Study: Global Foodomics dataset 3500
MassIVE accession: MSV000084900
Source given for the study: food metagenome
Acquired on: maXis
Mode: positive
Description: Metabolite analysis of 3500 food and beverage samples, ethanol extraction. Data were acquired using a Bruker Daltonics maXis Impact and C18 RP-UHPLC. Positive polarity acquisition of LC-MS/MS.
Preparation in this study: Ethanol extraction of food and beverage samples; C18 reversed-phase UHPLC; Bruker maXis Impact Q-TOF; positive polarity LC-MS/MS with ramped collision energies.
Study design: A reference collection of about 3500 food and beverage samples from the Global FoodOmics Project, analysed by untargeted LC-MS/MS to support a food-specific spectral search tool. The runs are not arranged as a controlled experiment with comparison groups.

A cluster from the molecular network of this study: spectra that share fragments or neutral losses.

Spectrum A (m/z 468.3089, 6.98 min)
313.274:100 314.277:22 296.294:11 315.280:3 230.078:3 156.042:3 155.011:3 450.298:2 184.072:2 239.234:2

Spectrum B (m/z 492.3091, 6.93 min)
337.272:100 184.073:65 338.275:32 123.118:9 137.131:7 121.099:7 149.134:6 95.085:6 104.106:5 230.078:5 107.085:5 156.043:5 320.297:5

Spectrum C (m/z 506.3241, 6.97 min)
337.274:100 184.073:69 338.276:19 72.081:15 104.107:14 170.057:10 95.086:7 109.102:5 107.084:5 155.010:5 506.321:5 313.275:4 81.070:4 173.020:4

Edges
C - B: 14.015 (+CH2)
B - A: 24.000 (+C2)

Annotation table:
B: Main product ions: 337.272 C21H37O3+, 230.078 C6H17NO6P+, 184.073 C5H15NO4P+, 107.085 C8H11+, 104.106 C5H14NO+, 95.085 C7H11+. LPC 16:2, C24H46NO7P, [M+H]+; lysophosphatidylcholine by its class-specific fragments. The chain is known only by its carbons and double bonds.
C: Likely formula C25H48NO7P ([M+H]+, ion C25H49NO7P+). Likely class: Glycerophospholipids.
A: Main product ions: 313.274 C19H37O3+, 296.294 C19H38NO+. Composition C22H47NO7P+; not identified further. Likely class: Glycerophospholipids.
